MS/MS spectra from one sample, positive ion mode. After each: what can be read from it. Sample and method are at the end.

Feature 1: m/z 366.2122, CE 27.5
151.1118 : 100.0 C10H15O+ | 107.0859 : 94.5 C8H11+ | 123.1170 : 85.5 C9H15+ | 169.1224 : 69.3 C10H17O2+ | 109.1015 : 51.7 C8H13+ | 81.0705 : 50.2 C6H9+ | 93.0704 : 35.5 C7H9+ | 85.0290 : 32.6 C4H5O2+ | 95.0860 : 32.0 C7H11+ | 133.1013 : 25.4 | 109.0651 : 16.6 C7H9O+ | 145.0497 : 14.6 C6H9O4+ | 187.1330 : 12.8 | 105.0702 : 11.9 C8H9+ | 67.0551 : 11.4 C5H7+ | 69.0343 : 9.4 C4H5O+ | 75.0448 : 8.5 C3H7O2+ | 71.0497 : 8.1 C4H7O+ | 91.0547 : 7.8 C7H7+ | 97.0289 : 7.8 C5H5O2+ | 59.0499 : 7.4 C3H7O+ | 57.0342 : 7.1 C3H5O+
Assignment: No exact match. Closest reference: 2-[(2E)-4-hydroxy-3,7-dimethylocta-2,6-dienoxy]-6-(hydroxymethyl)oxane-3,4,5-triol, CC(C)=CCC(O)C(C)=CCOC1OC(CO)C(O)C(O)C1O ([M+NH4]+ 350.2173), shifted by +15.9949 (+O). That gives C16H28O8 ([M+NH4]+). The link is tentative.

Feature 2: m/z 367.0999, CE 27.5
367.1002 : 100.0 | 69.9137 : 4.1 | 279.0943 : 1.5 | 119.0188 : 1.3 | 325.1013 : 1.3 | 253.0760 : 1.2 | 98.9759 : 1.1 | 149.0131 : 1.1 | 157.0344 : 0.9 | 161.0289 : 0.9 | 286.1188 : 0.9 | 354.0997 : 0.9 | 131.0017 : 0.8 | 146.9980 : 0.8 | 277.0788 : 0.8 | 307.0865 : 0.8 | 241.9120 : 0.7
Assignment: Unknown.

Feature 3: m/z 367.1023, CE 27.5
323.1124 : 100.0 C16H19O7+ (CO2 lost) | 95.0133 : 23.9 C5H3O2+ | 167.0705 : 17.9 C9H11O3+ | 193.0862 : 16.9 C11H13O3+ | 227.0702 : 14.0 C14H11O3+ | 305.1022 : 11.4 C16H17O6+ (CH2O3 lost) | 161.0599 : 11.2 C10H9O2+ | 281.1495 : 10.9 | 199.0753 : 10.4 C13H11O2+ | 113.0237 : 9.3 C5H5O3+ | 191.0706 : 9.1 C11H11O3+ | 105.0703 : 8.8 C8H9+ | 173.0595 : 7.9 C11H9O2+ | 131.0493 : 7.8 C9H7O+ | 171.0804 : 7.8 C12H11O+ | 209.0807 : 7.5 C11H13O4+ | 133.0649 : 7.4 C9H9O+ | 233.0815 : 6.8 C13H13O4+ | 261.0761 : 6.8 C14H13O5+ | 123.1169 : 6.7 C9H15+ | 339.1081 : 6.4 C16H19O8+ (CO lost) | 85.0291 : 6.1 C4H5O2+
Assignment: Tentative composition C17H19O9+. Estimated probability 0.85.

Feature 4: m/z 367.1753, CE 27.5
105.0703 : 100.0 C8H9+ | 97.0653 : 70.5 C6H9O+ | 177.1274 : 27.9 C12H17O+ | 159.1169 : 23.8 C12H15+ | 205.1221 : 18.4 C13H17O2+ | 133.0648 : 17.5 C9H9O+ | 81.0341 : 15.7 C5H5O+ | 69.0343 : 14.9 C4H5O+ | 194.0531 : 14.9 | 149.0235 : 14.3 C8H5O3+ | 79.0549 : 14.0 C6H7+ | 93.0705 : 13.8 C7H9+ | 135.1168 : 13.5 C10H15+ | 193.0497 : 13.5 C10H9O4+ | 119.0858 : 11.2 C9H11+ | 91.0548 : 10.9 C7H7+ | 109.0651 : 10.5 C7H9O+ | 201.2046 : 9.3 | 69.0706 : 9.2 C5H9+ | 150.0268 : 9.0 | 277.1076 : 8.6 C15H17O5+ (C4H10O2 lost) | 81.0705 : 8.5 C6H9+
Assignment: Ion C19H27O7+, likely [M+H]+ of C19H26O7; structure open. Estimated probability 0.85.

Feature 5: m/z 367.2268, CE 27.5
147.0441 : 100.0 C9H7O2+ | 203.1795 : 40.7 C15H23+ | 105.0703 : 32.0 C8H9+ | 107.0860 : 29.9 C8H11+ | 119.0858 : 29.9 C9H11+ | 81.0706 : 28.1 C6H9+ | 147.1169 : 26.5 C11H15+ | 119.0494 : 22.6 C8H7O+ | 95.0861 : 20.3 C7H11+ | 91.0548 : 17.6 C7H7+ | 133.1014 : 17.2 C10H13+ | 109.1015 : 15.3 C8H13+ | 121.1013 : 12.2 C9H13+ | 93.0704 : 11.7 C7H9+ | 67.0551 : 8.0 C5H7+ | 79.0549 : 6.2 C6H7+ | 135.1174 : 6.2 C10H15+ | 161.1322 : 5.9 C12H17+ | 55.0552 : 5.8 C4H7+ | 69.0707 : 5.1 C5H9+
Assignment: Level 3: related to the [M+H-H2O]+ ion of Ferutinin, CC1=CCC2(C)CCC(O)(C(C)C)C2C(OC(=O)c2ccc(O)cc2)C1, with +C2H2 (+26.0157 Da). That gives C24H31O3+. Reads as C2H2 more (two carbons and a double bond). The formula is firmer than the structure.

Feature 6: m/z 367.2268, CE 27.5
147.0441 : 100.0 C9H7O2+ | 203.1796 : 34.1 C15H23+ | 105.0703 : 33.0 C8H9+ | 119.0857 : 28.5 C9H11+ | 81.0706 : 25.9 C6H9+ | 95.0861 : 24.9 C7H11+ | 119.0494 : 24.5 C8H7O+ | 147.1168 : 22.6 C11H15+ | 109.1015 : 21.4 C8H13+ | 107.0859 : 20.0 C8H11+ | 133.1012 : 19.4 C10H13+ | 91.0548 : 16.6 C7H7+ | 93.0705 : 13.6 C7H9+ | 121.1015 : 11.5 C9H13+ | 349.2737 : 11.0 | 67.0550 : 10.4 C5H7+ | 161.1324 : 8.8 C12H17+ | 69.0707 : 6.5 C5H9+ | 55.0551 : 6.3 C4H7+ | 79.0549 : 6.1 C6H7+ | 135.1168 : 6.1 C10H15+ | 331.2630 : 5.6
Assignment: Level 3: related to the [M+H-H2O]+ ion of Ferutinin, CC1=CCC2(C)CCC(O)(C(C)C)C2C(OC(=O)c2ccc(O)cc2)C1, with +C2H2 (+26.0157 Da). That gives C24H31O3+. Probably C2H2 more (two carbons and a double bond); the site is not known. Treat the relationship as a lead only. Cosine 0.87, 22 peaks.

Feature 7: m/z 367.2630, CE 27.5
119.0858 : 100.0 C9H11+ | 105.0703 : 93.8 C8H9+ | 93.0704 : 85.3 C7H9+ | 131.0856 : 68.1 C10H11+ | 145.1012 : 67.1 C11H13+ | 133.1013 : 64.2 C10H13+ | 107.0860 : 61.8 C8H11+ | 81.0706 : 60.4 C6H9+ | 95.0860 : 56.8 C7H11+ | 91.0547 : 56.4 C7H7+ | 157.1012 : 53.4 C12H13+ | 121.1013 : 52.7 C9H13+ | 109.1015 : 43.6 C8H13+ | 161.0962 : 43.4 C11H13O+ | 143.0856 : 41.5 C11H11+ | 79.0549 : 37.6 C6H7+ | 159.1169 : 37.6 C12H15+ | 95.0496 : 35.1 C6H7O+ | 67.0550 : 30.6 C5H7+ | 69.0707 : 29.2 C5H9+ | 135.1169 : 27.9 C10H15+ | 147.1169 : 27.9 C11H15+
Assignment: Composition C25H35O2+; not identified further. Estimated probability 0.99.
Ranked candidates: CC(C=O)=CC=CC=C(C)C=CC=C(C)C=CC1C(C)=CC(O)CC1(C)C as [M+H]+, p=0.19 | CC(C=O)=CC=CC=C(C)C=CC=C(C)C=CC1(O)C(C)(C)CCCC1(C)O as [M+H-H2O]+, p=0.08 | none of these, p=0.73

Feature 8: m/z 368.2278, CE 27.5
153.1274 : 100.0 C10H17O+ | 135.1169 : 77.4 C10H15+ | 107.0860 : 28.5 C8H11+ | 85.0290 : 22.0 C4H5O2+ | 93.0704 : 20.8 C7H9+ | 109.1015 : 19.0 C8H13+ | 95.0860 : 15.2 C7H11+ | 145.0495 : 11.8 C6H9O4+ | 171.1379 : 11.3 C10H19O2+ | 97.0652 : 10.4 C6H9O+ | 163.0603 : 9.8 C6H11O5+ | 127.0391 : 6.4 C6H7O3+ | 69.0705 : 6.1 C5H9+ | 81.0706 : 5.3 C6H9+ | 110.0719 : 4.2 | 154.1313 : 4.0
Assignment: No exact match. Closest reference: 2-(hydroxymethyl)-6-(6-hydroxy-6-methyl-3-propan-2-ylcyclohex-3-en-1-yl)oxyoxane-3,4,5-triol, CC(C)C1=CCC(C)(O)C(OC2OC(CO)C(O)C(O)C2O)C1 ([M+NH4]+ 350.2173), shifted by +18.0106 (+H2O). Ion formula C16H34NO8+. The scaffold is a hypothesis.

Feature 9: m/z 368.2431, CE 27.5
368.2433 : 100.0 precursor | 112.0760 : 21.5 C6H10NO+ | 128.1073 : 21.5 C7H14NO+ | 86.0970 : 20.1 C5H12N+ | 55.0551 : 16.9 C4H7+ | 60.0453 : 16.9 C2H6NO+ | 79.0549 : 15.0 C6H7+ | 350.2327 : 14.7 C20H32NO4+ (H2O lost) | 97.1016 : 14.5 C7H13+ | 67.0551 : 14.0 C5H7+ | 81.0706 : 12.7 C6H9+ | 93.0704 : 11.2 C7H9+ | 180.1386 : 10.7 C11H18NO+ | 125.0963 : 10.4 C8H13O+ | 308.2223 : 10.0 C18H30NO3+ (C2H4O2 lost) | 69.0706 : 9.4 C5H9+ | 290.2116 : 9.4 C18H28NO2+ (C2H6O3 lost) | 189.1118 : 9.0 C9H17O4+ | 154.0862 : 8.7 C8H12NO2+ | 172.0966 : 8.5 C8H14NO3+ | 83.0862 : 8.1 C6H11+ | 105.0703 : 8.1 C8H9+
Assignment: Composition C20H34NO5+; not identified further. Estimated probability 0.98.

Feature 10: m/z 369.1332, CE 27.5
199.0755 : 100.0 C13H11O2+ | 339.1230 : 68.9 C20H19O5+ (CH2O lost) | 307.0966 : 40.2 C19H15O4+ (C2H6O2 lost) | 311.1271 : 33.5 C19H19O4+ (C2H2O2 lost) | 153.0547 : 33.0 C8H9O3+ | 264.0779 : 24.1 C17H12O3+• | 251.1068 : 22.6 C17H15O2+ | 175.0755 : 22.4 C11H11O2+ | 369.1327 : 21.9 precursor | 111.0446 : 17.4 C6H7O2+ | 216.0781 : 16.0 C13H12O3+• | 279.1018 : 14.7 C18H15O3+ (C3H6O3 lost) | 236.0834 : 14.6 C16H12O2+• | 65.0394 : 14.1 C5H5+ | 337.1068 : 14.0 C20H17O5+ (CH4O lost) | 219.0812 : 13.5 C16H11O+ | 207.0651 : 13.4 C11H11O4+ | 125.0599 : 12.6 C7H9O2+ | 110.0369 : 11.9 C6H6O2+• | 183.0652 : 11.6 C9H11O4+ | 235.0750 : 11.4 C16H11O2+ | 263.0706 : 10.5 C17H11O3+
Assignment: Composition C21H21O6+; not identified further. Estimated probability 0.99.

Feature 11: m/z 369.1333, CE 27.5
369.1330 : 100.0 precursor | 315.0860 : 85.1 C17H15O6+ (C4H6 lost) | 199.0753 : 78.6 C13H11O2+ | 339.1224 : 70.8 C20H19O5+ (CH2O lost) | 307.0958 : 51.3 C19H15O4+ (C2H6O2 lost) | 351.1226 : 40.0 C21H19O5+ (H2O lost) | 247.0753 : 33.5 C17H11O2+ | 208.0517 : 33.2 C14H8O2+• | 153.0548 : 31.7 C8H9O3+ | 311.1271 : 31.3 C19H19O4+ (C2H2O2 lost) | 277.0852 : 24.7 | 219.0805 : 23.6 C16H11O+ | 264.0775 : 22.6 C17H12O3+• | 251.1065 : 22.0 C17H15O2+ | 337.1062 : 20.7 | 269.0808 : 20.1 C16H13O4+ | 324.0986 : 19.1 C19H16O5+• | 338.1145 : 19.1 C20H18O5+• | 175.0755 : 18.1 C11H11O2+ | 323.0910 : 17.9 C19H15O5+ (C2H6O lost) | 279.1019 : 17.2 C18H15O3+ (C3H6O3 lost) | 275.0697 : 16.8 C18H11O3+ (C3H10O3 lost)
Assignment: Composition C21H21O6+; not identified further. Estimated probability 0.99.

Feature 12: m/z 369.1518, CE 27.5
369.1519 : 100.0 precursor | 189.0885 : 9.9 C10H14NaO2+ | 203.0527 : 4.9 C6H12NaO6+ | 163.0391 : 2.0 C9H7O3+ | 207.0993 : 1.6 C10H16NaO3+
Assignment: Ion C16H26NaO8+, likely [M+Na]+ of C16H26O8; structure open. Estimated probability 0.99.

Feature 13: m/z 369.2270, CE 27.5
137.0597 : 100.0 C8H9O2+ | 277.1798 : 56.0 C17H25O3+ (C3H8O3 lost) | 81.0705 : 26.5 C6H9+ | 295.1904 : 26.1 C17H27O4+ (C3H6O2 lost) | 111.0444 : 17.6 C6H7O2+ | 351.2165 : 13.1 C20H31O5+ (H2O lost) | 249.1850 : 10.5 C16H25O2+ | 231.1744 : 9.8 C16H23O+ | 109.0651 : 9.3 C7H9O+ | 369.2271 : 8.2 precursor | 161.0963 : 7.4 C11H13O+ | 95.0861 : 6.9 C7H11+ | 125.0600 : 6.2 C7H9O2+ | 147.1168 : 6.2 C11H15+ | 67.0550 : 6.1 C5H7+ | 93.0703 : 5.9 C7H9+ | 203.1793 : 5.9 C15H23+ | 107.0857 : 5.8 C8H11+ | 55.0550 : 5.4 C4H7+ | 55.0186 : 5.3 C3H3O+ | 79.0549 : 5.3 C6H7+ | 133.1011 : 5.1 C10H13+
Assignment: Composition C20H33O6+; not identified further. Estimated probability 0.92.

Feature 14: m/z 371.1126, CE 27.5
167.0704 : 100.0 C9H11O3+ | 341.1014 : 78.7 C19H17O6+ (CH2O lost) | 137.0597 : 53.6 C8H9O2+ | 323.0918 : 45.1 C19H15O5+ (CH4O2 lost) | 217.0859 : 39.6 C13H13O3+ | 339.1227 : 37.9 | 353.1382 : 36.8 | 187.0757 : 34.8 C12H11O2+ | 300.0990 : 33.9 C17H16O5+• | 285.0759 : 30.9 C16H13O5+ (C4H6O2 lost) | 263.0710 : 27.4 C17H11O3+ | 249.0911 : 23.2 C17H13O2+ | 309.0748 : 22.9 | 107.0494 : 22.1 C7H7O+ | 321.1122 : 22.1 | 55.0187 : 21.4 C3H3O+ | 175.0755 : 21.2 C11H11O2+ | 281.0809 : 21.2 C17H13O4+ (C3H6O3 lost) | 341.1391 : 21.2 | 309.1115 : 21.0 C19H17O4+ (CH2O3 lost) | 161.0597 : 20.5 C10H9O2+ | 293.0805 : 19.2 C18H13O4+ (C2H6O3 lost)
Assignment: Tentative composition C20H19O7+. Estimated probability 0.59.

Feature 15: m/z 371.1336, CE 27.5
193.0859 : 100.0 C11H13O3+ | 167.0704 : 69.4 C9H11O3+ | 105.0702 : 44.3 C8H9+ | 133.0649 : 38.7 C9H9O+ | 191.1430 : 33.7 C13H19O+ | 161.0597 : 24.1 C10H9O2+ | 85.0290 : 22.2 C4H5O2+ | 69.0343 : 20.6 C4H5O+ | 209.1536 : 19.6 C13H21O2+ | 149.0597 : 18.8 C9H9O2+ | 149.0959 : 18.3 C10H13O+ | 209.0812 : 17.8 C11H13O4+ | 133.1013 : 15.0 C10H13+ | 137.0599 : 13.7 C8H9O2+ | 177.0543 : 12.8 C10H9O3+ | 103.0548 : 12.3 C8H7+ | 115.0545 : 12.3 C9H7+ | 339.1228 : 11.3 | 121.0649 : 11.2 C8H9O+ | 127.0392 : 11.0 C6H7O3+ | 151.0384 : 11.0 C8H7O3+ | 97.0291 : 10.3 C5H5O2+
Assignment: Composition C17H23O9+; not identified further. Estimated probability 1.00.

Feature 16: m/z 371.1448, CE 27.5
209.0921 : 100.0 C10H13N2O3+ | 192.0655 : 95.2 C10H10NO3+ | 94.0656 : 80.5 C6H8N+ | 146.0601 : 56.1 C9H8NO+ | 85.0290 : 52.8 C4H5O2+ | 91.0582 : 41.4 | 136.0757 : 35.6 C8H10NO+ | 120.0446 : 29.0 C7H6NO+ | 163.0391 : 26.2 C9H7O3+ | 118.0653 : 23.7 C8H8N+ | 174.0550 : 23.0 C10H8NO2+ | 97.0289 : 21.2 C5H5O2+ | 150.0550 : 20.6 C8H8NO2+ | 69.0343 : 17.1 C4H5O+ | 355.0688 : 14.4 | 318.0967 : 13.0 C16H16NO6+ (2 H2O + NH3 lost) | 74.0245 : 12.3 C2H4NO2+ | 270.0765 : 11.9 C15H12NO4+ | 285.0089 : 11.9 | 163.0867 : 10.8 C9H11N2O+ | 127.0392 : 10.6 C6H7O3+ | 98.9759 : 9.8
Assignment: Ion C16H23N2O8+, likely [M+H]+ of C16H22N2O8; structure open. Likely class: Organooxygen compounds. Estimated probability 0.98.
Ranked candidates for C16H22N2O8 [M+H]+: NC(CC(=O)c1ccccc1NC1OC(CO)C(O)C(O)C1O)C(=O)O, p=0.45 | none of these, p=0.55

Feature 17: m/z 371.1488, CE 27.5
167.0705 : 100.0 C9H11O3+ | 137.0598 : 65.6 C8H9O2+ | 353.1381 : 65.1 C21H21O5+ (H2O lost) | 187.0757 : 44.3 C12H11O2+ | 217.0857 : 40.9 C13H13O3+ | 341.1381 : 37.9 C20H21O5+ (CH2O lost) | 309.1116 : 34.9 C19H17O4+ (C2H6O2 lost) | 321.1125 : 28.1 C20H17O4+ (CH6O2 lost) | 107.0496 : 26.0 C7H7O+ | 339.1226 : 26.0 C20H19O5+ (CH4O lost) | 249.0913 : 23.4 C17H13O2+ | 300.0986 : 20.9 C17H16O5+• | 261.0909 : 20.4 C18H13O2+ | 175.0755 : 19.6 C11H11O2+ | 203.0525 : 19.6 | 277.0858 : 19.2 C18H13O3+ (C3H10O3 lost) | 301.1076 : 18.7 C17H17O5+ (C4H6O lost) | 307.0964 : 18.3 C19H15O4+ (C2H8O2 lost) | 156.0568 : 16.2 C11H8O+• | 279.1029 : 15.3 C18H15O3+ (C3H8O3 lost) | 159.0802 : 14.5 C11H11O+ | 219.0800 : 14.5 C16H11O+
Assignment: Composition C21H23O6+; not identified further. Estimated probability 1.00.

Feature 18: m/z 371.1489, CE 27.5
137.0598 : 100.0 C8H9O2+ | 300.0991 : 79.4 C17H16O5+• | 353.1382 : 72.8 C21H21O5+ (H2O lost) | 217.0857 : 69.6 C13H13O3+ | 285.0757 : 66.0 C16H13O5+ (C5H10O lost) | 167.0704 : 47.8 C9H11O3+ | 371.1489 : 44.1 precursor | 321.1114 : 33.4 C20H17O4+ (CH6O2 lost) | 187.0755 : 28.3 C12H11O2+ | 247.0969 : 28.0 C14H15O4+ | 309.1120 : 27.6 C19H17O4+ (C2H6O2 lost) | 339.1226 : 26.9 C20H19O5+ (CH4O lost) | 249.0911 : 26.6 C17H13O2+ | 261.0912 : 25.3 C18H13O2+ | 293.1168 : 24.5 C19H17O3+ (C2H6O3 lost) | 156.0570 : 21.2 C11H8O+• | 159.0805 : 20.2 C11H11O+ | 301.1059 : 20.1 | 239.0699 : 20.0 C15H11O3+ | 107.0496 : 18.8 C7H7O+ | 277.0855 : 17.9 C18H13O3+ (C3H10O3 lost) | 326.1147 : 17.3 C19H18O5+•
Assignment: Composition C21H23O6+; not identified further. Estimated probability 0.99.

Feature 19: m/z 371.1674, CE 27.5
371.1675 : 100.0 precursor | 203.0526 : 17.0 C6H12NaO6+ | 191.1042 : 11.6 C10H16NaO2+ | 81.0317 : 0.9 C3H6NaO+ | 133.1015 : 0.8 C10H13+ | 107.0858 : 0.7 C8H11+ | 151.1119 : 0.7 C10H15O+
Assignment: Composition C16H28NaO8+; not identified further. Estimated probability 0.98.

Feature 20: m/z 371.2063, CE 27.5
133.1013 : 100.0 C10H13+ | 173.1326 : 49.5 C13H17+ | 191.1431 : 45.6 C13H19O+ | 131.0856 : 17.4 C10H11+ | 105.0703 : 16.8 C8H9+ | 167.0704 : 11.0 C9H11O3+ | 91.0544 : 7.8 C7H7+ | 85.0289 : 7.0 C4H5O2+ | 119.0857 : 6.9 C9H11+ | 145.1012 : 6.9 C11H13+ | 107.0860 : 6.2 C8H11+ | 137.0598 : 6.2 C8H9O2+ | 209.1540 : 6.2 C13H21O2+ | 147.1170 : 6.1 C11H15+ | 158.1089 : 5.9 | 81.0706 : 5.6 C6H9+ | 85.0654 : 5.6 C5H9O+ | 163.1480 : 5.4 C12H19+ | 217.0852 : 5.4 | 187.0749 : 5.3 C12H11O2+ | 121.1012 : 5.2 C9H13+ | 79.0552 : 4.8 C6H7+
Assignment: Composition C19H31O7+; not identified further. Likely class: Prenol lipids. Estimated probability 1.00.

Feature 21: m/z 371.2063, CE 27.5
133.1012 : 100.0 C10H13+ | 95.0860 : 60.5 C7H11+ | 191.1429 : 36.4 C13H19O+ | 173.1326 : 31.0 C13H17+ | 85.0290 : 14.6 C4H5O2+ | 97.0653 : 12.9 C6H9O+ | 151.1117 : 8.3 C10H15O+ | 209.1535 : 8.1 C13H21O2+ | 121.1013 : 8.0 C9H13+ | 105.0703 : 6.8 C8H9+ | 107.0860 : 6.8 C8H11+ | 93.0704 : 6.1 C7H9+ | 131.0855 : 5.4 C10H11+ | 67.0551 : 5.1 C5H7+ | 123.1168 : 4.9 C9H15+ | 97.0288 : 4.8 C5H5O2+ | 163.1479 : 4.6 C12H19+ | 69.0342 : 4.4 C4H5O+ | 91.0545 : 4.1 C7H7+ | 109.1015 : 4.0 C8H13+ | 134.1048 : 4.0
Assignment: Ion C19H31O7+, likely [M+H]+ of C19H30O7; structure open. Estimated probability 0.84.

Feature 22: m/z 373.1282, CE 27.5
301.1069 : 100.0 C17H17O5+ (C3H4O2 lost) | 286.0836 : 95.2 C16H14O5+• | 73.0292 : 83.5 C3H5O2+ | 373.1275 : 73.7 precursor | 269.0806 : 57.3 C16H13O4+ | 341.1013 : 57.3 C19H17O6+ (CH4O lost) | 327.0867 : 31.3 C18H15O6+ (C2H6O lost) | 213.0911 : 30.5 C14H13O2+ | 226.0625 : 26.7 C14H10O3+• | 241.0856 : 25.8 C15H13O3+ | 273.1122 : 17.9 C16H17O4+ | 55.0187 : 16.8 C3H3O+ | 243.0652 : 16.7 C14H11O4+ | 313.1057 : 16.0 | 331.0812 : 15.3 C17H15O7+ (C3H6 lost) | 198.0674 : 15.0 C13H10O2+• | 283.0965 : 14.9 C17H15O4+ (C3H6O3 lost) | 355.1167 : 14.3 | 181.0645 : 13.2 C13H9O+ | 163.0391 : 11.9 C9H7O3+ | 197.0598 : 10.7 C13H9O2+ | 267.0650 : 10.6 C16H11O4+
Assignment: Composition C20H21O7+; not identified further. Estimated probability 0.92.

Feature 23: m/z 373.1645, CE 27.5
147.0441 : 100.0 C9H7O2+ | 149.0961 : 34.9 C10H13O+ | 107.0859 : 30.9 C8H11+ | 119.0495 : 22.1 C8H7O+ | 121.1014 : 21.7 C9H13+ | 91.0548 : 19.5 C7H7+ | 131.0856 : 19.4 C10H11+ | 93.0705 : 16.8 C7H9+ | 119.0858 : 7.6 C9H11+ | 163.0388 : 6.6 C9H7O3+ | 79.0552 : 6.1 C6H7+ | 105.0701 : 5.8 C8H9+ | 121.0654 : 5.0 C8H9O+ | 373.1660 : 4.8 precursor
Assignment: Composition C21H25O6+; not identified further. Estimated probability 0.90.

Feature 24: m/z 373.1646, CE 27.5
121.1014 : 100.0 C9H13+ | 149.0962 : 32.1 C10H13O+ | 147.0441 : 15.0 C9H7O2+ | 105.0703 : 13.3 C8H9+ | 93.0704 : 12.3 C7H9+ | 121.0652 : 9.0 C8H9O+ | 153.1275 : 6.8 C10H17O+ | 91.0548 : 5.3 C7H7+ | 139.1120 : 5.3 C9H15O+ | 79.0549 : 5.0 C6H7+ | 181.1222 : 4.8 C11H17O2+ | 109.0654 : 4.4 C7H9O+
Assignment: Composition C21H25O6+; not identified further. Estimated probability 0.90.

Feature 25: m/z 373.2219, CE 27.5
175.1482 : 100.0 C13H19+ | 133.1013 : 55.4 C10H13+ | 119.0858 : 42.8 C9H11+ | 105.0702 : 13.8 C8H9+ | 135.1169 : 13.6 C10H15+ | 95.0861 : 12.9 C7H11+ | 85.0291 : 11.9 C4H5O2+ | 81.0706 : 11.8 C6H9+ | 193.1587 : 11.3 C13H21O+ | 107.0860 : 9.0 C8H11+ | 341.1371 : 8.4 | 93.0704 : 8.0 C7H9+ | 211.1695 : 6.6 C13H23O2+ | 149.0235 : 5.9 | 151.0394 : 5.6 | 91.0548 : 5.1 C7H7+ | 109.1016 : 4.7 C8H13+ | 193.0862 : 4.5 | 99.0809 : 4.2 C6H11O+ | 137.0596 : 4.0
Assignment: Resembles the [M+H]+ spectrum of Linarionoside B (CC1=C(CCC(C)OC2OC(CO)C(O)C(O)C2O)C(C)(C)CC(O)C1, m/z 375.2377); the precursor differs by -H2. That gives C19H32O7 ([M+H]+). Treat the relationship as a lead only.

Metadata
Species named by the depositors: Michelia maudiae
MS platform: Q Exactive
Data set: Reference metabolome of Michelia maudiae, several tissues, redundant spectra removed
